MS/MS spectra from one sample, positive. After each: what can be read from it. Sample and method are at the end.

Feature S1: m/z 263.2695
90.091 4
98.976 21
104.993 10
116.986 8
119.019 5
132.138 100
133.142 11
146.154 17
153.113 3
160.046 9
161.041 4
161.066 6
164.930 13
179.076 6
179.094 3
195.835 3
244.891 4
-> Composition C14H35N2O2+; not identified further. Class: Organonitrogen compounds. Another ion of the same compound would help confirm this. (p = 0.91). RT 4.0 min. Collision energy 30.
Peaks: 146.154 C8H20NO+; 132.138 C7H18NO+

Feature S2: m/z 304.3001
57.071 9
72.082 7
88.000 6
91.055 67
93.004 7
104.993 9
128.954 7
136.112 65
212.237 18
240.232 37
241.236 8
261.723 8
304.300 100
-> Composition C21H38N+; not identified further. (p = 1.00). RT 4.4 min. Collision energy 30.
Peaks: 304.300 precursor; 212.237 C14H30N+ (C7H8 lost); 136.112 C9H14N+; 91.055 C7H7+; 72.082 C4H10N+; 57.071 C4H9+
Candidates for C21H38N [M]+, with the chance of each: benzyl-dodecan-2-yl-dimethylazanium, CCCCCCCCCCC(C)[N+](C)(C)Cc1ccccc1 (18%); none of these (82%)

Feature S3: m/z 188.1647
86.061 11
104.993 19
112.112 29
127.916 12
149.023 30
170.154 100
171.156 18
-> Composition C10H22NO2+; not identified further. (p = 0.99). RT 1.8 min. Collision energy 30.
Peaks: 170.154 C10H20NO+ (H2O lost); 112.112 C7H14N+ (C3H8O2 lost); 86.061 C4H8NO+

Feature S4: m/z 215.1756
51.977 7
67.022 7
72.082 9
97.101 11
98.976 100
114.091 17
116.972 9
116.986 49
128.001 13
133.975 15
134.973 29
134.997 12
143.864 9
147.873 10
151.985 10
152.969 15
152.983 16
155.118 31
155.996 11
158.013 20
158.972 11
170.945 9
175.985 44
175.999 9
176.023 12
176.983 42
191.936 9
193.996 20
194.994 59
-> Unknown. RT 0.7 min. Collision energy 30.

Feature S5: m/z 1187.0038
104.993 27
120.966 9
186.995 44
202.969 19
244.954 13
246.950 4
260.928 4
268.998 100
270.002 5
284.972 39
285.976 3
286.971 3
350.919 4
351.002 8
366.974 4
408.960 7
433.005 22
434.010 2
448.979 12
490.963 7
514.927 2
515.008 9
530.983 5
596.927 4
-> Not annotated. RT 1.0 min. Collision energy 30.

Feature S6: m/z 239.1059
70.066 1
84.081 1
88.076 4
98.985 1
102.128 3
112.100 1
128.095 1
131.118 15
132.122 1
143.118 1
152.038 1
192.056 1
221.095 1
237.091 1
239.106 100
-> Tentative: 4-(2-Hydroxyethyl)-1-piperazineethanesulfonic acid (C8H18N2O4S, [M+H]+), O=S(=O)([O-])CCN1CC[NH+](CCO)CC1, or a close isomer. RT 0.9 min. Collision energy 30.
Peaks: 239.106 precursor; 221.095 C8H17N2O3S+ (H2O lost); 152.038 C4H10NO3S+ (C4H9NO lost); 143.118 C7H15N2O+ (CH4O3S lost); 131.118 C6H15N2O+; 88.076 C4H10NO+; 84.081 C5H10N+; 70.066 C4H8N+

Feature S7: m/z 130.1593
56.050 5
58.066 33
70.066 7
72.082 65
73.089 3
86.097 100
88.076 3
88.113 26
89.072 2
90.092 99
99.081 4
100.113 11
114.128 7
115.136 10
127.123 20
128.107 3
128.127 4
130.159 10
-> Composition C8H20N+; not identified further. Class: Organonitrogen compounds. (p = 0.95). RT 0.6 min. Collision energy 30.
Peaks: 130.159 precursor; 114.128 C7H16N+ (CH4 lost); 100.113 C6H14N+ (C2H6 lost); 88.113 C5H14N+ (C3H6 lost); 86.097 C5H12N+ (C3H8 lost); 72.082 C4H10N+ (C4H10 lost); 58.066 C3H8N+ (C5H12 lost)
Candidates for C8H20N [M]+, with the chance of each: diethyl-methyl-propylazanium, CCC[N+](C)(CC)CC (6%); Tetraethylammonium, CC[N+](CC)(CC)CC (4%); none of these (90%)

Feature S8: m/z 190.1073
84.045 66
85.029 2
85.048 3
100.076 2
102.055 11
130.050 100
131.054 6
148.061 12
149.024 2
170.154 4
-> Composition C8H16NO4+; not identified further. Class: Carboxylic acids and derivatives. (p = 1.00). RT 0.9 min. Collision energy 30.
Peaks: 148.061 C5H10NO4+ (C3H6 lost); 130.050 C5H8NO3+ (C3H8O lost); 102.055 C4H8NO2+ (C4H8O2 lost); 84.045 C4H6NO+

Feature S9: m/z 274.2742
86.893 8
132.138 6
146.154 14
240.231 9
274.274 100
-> Composition C16H36NO2+; not identified further. (p = 0.95). RT 4.3 min. Collision energy 30.
Peaks: 274.274 precursor; 146.154 C8H20NO+; 132.138 C7H18NO+

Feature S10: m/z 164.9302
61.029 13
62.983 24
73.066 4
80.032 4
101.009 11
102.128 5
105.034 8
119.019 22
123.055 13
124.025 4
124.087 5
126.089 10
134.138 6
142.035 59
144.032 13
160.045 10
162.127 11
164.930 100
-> No annotation. RT 1.7 min. Collision energy 30.

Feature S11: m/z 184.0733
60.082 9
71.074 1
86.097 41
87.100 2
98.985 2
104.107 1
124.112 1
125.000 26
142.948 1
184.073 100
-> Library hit: Phosphocholine; C5H15NO4P; [M]+; C[N+](C)(C)CCOP(=O)(O)O. RT 0.9 min. Collision energy 30.
Peaks: 184.073 precursor; 125.000 C2H6O4P+ (C3H9N lost); 104.107 C5H14NO+ choline; 98.985 H4O4P+ (C5H11N lost); 86.097 C5H12N+ (H3PO4 lost); 60.082 C3H10N+ protonated trimethylamine

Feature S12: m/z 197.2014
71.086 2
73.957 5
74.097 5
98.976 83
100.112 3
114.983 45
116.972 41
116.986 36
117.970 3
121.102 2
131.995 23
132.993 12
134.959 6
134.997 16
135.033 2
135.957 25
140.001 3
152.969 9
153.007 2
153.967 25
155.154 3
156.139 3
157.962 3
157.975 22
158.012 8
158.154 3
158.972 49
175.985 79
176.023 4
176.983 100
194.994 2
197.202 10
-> No confident match or formula. RT 3.0 min. Collision energy 30.

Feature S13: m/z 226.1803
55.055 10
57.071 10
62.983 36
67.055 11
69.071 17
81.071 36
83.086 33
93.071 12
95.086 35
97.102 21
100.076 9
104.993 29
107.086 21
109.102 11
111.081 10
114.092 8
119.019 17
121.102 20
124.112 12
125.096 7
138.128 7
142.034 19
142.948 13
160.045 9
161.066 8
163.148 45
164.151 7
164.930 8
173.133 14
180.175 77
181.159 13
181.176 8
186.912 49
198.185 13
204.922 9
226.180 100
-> Composition C13H24NO2+; not identified further. (p = 1.00). RT 1.4 min. Collision energy 30.
Peaks: 226.180 precursor; 181.159 C12H21O+ (CH3NO lost); 180.175 C12H22N+ (CH2O2 lost); 173.133 C13H17+ (2 H2O + NH3 lost); 163.148 C12H19+ (CH5NO2 lost); 138.128 C9H16N+ (C4H8O2 lost); 125.096 C8H13O+; 124.112 C8H14N+; 121.102 C9H13+; 114.092 C6H12NO+; 111.081 C7H11O+; 109.102 C8H13+; 107.086 C8H11+; 100.076 C5H10NO+; 97.102 C7H13+; 95.086 C7H11+; 93.071 C7H9+; 83.086 C6H11+; 81.071 C6H9+; 69.071 C5H9+; 67.055 C5H7+; 57.071 C4H9+; 55.055 C4H7+
Candidates, with the chance of each: 13-amino-13-oxotridecanoic acid, NC(=O)CCCCCCCCCCCC(=O)O as [M+H-H2O]+ (in silico) (9%); azacyclotetradecane-2,14-dione, O=C1CCCCCCCCCCCC(=O)N1 as [M+H]+ (3%); 12-(methylamino)-12-oxododecanoic acid, CNC(=O)CCCCCCCCCCC(=O)O as [M+H-H2O]+ (3%); none of these (85%)

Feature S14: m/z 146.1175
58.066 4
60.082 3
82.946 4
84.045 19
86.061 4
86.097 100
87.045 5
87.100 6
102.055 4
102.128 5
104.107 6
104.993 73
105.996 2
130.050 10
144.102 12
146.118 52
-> Composition C7H16NO2+; not identified further. (p = 0.91). RT 1.0 min. Collision energy 30.
Peaks: 146.118 precursor; 104.107 C5H14NO+ (C2H2O lost); 102.128 C6H16N+ (CO2 lost); 87.045 C4H7O2+ (C3H9N lost); 86.097 C5H12N+ (C2H4O2 lost); 84.045 C4H6NO+ (C3H10O lost); 58.066 C3H8N+ (C4H8O2 lost)

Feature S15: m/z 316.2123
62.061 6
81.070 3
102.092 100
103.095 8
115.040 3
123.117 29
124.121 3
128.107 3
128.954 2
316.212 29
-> C16H30NO5+; most likely C16H29NO5 as [M+H]+. No structure assigned. Class: Fatty Acyls. (p = 0.91). RT 1.5 min. Collision energy 30.
Peaks: 316.212 precursor; 123.117 C9H15+; 102.092 C5H12NO+; 62.061 C2H8NO+
Candidates for C16H29NO5 [M+H]+, with the chance of each: COC(=O)CCC(=O)OCCN1C(C)(C)CC(O)CC1(C)C (11%); CC1(C)CC(OC(=O)CCCC(=O)O)CC(C)(C)N1CCO (in silico) (3%); COC(=O)CCC(=O)OC1CC(C)(C)N(CCO)C(C)(C)C1 (in silico) (3%); none of these (83%)

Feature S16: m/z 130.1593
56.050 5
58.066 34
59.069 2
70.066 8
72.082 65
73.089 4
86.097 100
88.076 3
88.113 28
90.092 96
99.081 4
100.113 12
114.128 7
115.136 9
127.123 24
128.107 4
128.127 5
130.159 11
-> Composition C8H20N+; not identified further. Class: Organonitrogen compounds. (p = 0.95). RT 0.2 min. Collision energy 30.
Peaks: 130.159 precursor; 114.128 C7H16N+ (CH4 lost); 100.113 C6H14N+ (C2H6 lost); 88.113 C5H14N+ (C3H6 lost); 86.097 C5H12N+ (C3H8 lost); 72.082 C4H10N+ (C4H10 lost); 58.066 C3H8N+ (C5H12 lost)
Candidates for C8H20N [M]+, with the chance of each: diethyl-methyl-propylazanium, CCC[N+](C)(CC)CC (6%); Tetraethylammonium, CC[N+](CC)(CC)CC (4%); none of these (90%)

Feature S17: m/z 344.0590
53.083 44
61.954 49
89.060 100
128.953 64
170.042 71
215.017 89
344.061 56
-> C11H15NNaO10+; most likely C11H15NO10 as [M+Na]+. No structure assigned. Class: Carboxylic acids and derivatives. Another ion of the same compound would help confirm this. (p = 0.92). RT 0.8 min. Collision energy 30.
Peaks: 344.061 precursor; 215.017 C6H8NaO7+; 170.042 C5H9NNaO4+; 89.060 C4H9O2+

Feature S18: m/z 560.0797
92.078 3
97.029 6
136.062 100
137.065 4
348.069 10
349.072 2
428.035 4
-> Adenosine 5'-diphosphoribose, Nc1ncnc2c1ncn2C1OC(COP(=O)(O)OP(=O)(O)OCC(O)C(O)C(O)C=O)C(O)C1O or a close isomer (C15H23N5O14P2, [M+H]+). (p = 0.99). RT 0.8 min. Collision energy 30.
Peaks: 97.029 C5H5O2+
Candidates for C15H23N5O14P2 [M+H]+, with the chance of each: Adenosine 5'-diphosphoribose, Nc1ncnc2c1ncn2C1OC(COP(=O)(O)OP(=O)(O)OCC2OC(O)C(O)C2O)C(O)C1O (13%); none of these (87%)

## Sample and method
Organism or sample type: Homo sapiens
MS platform: Thermo Q Exactive Orbitrap
Material: cultured cells
Strain: mobilized peripheral blood CD34+ cells
Sample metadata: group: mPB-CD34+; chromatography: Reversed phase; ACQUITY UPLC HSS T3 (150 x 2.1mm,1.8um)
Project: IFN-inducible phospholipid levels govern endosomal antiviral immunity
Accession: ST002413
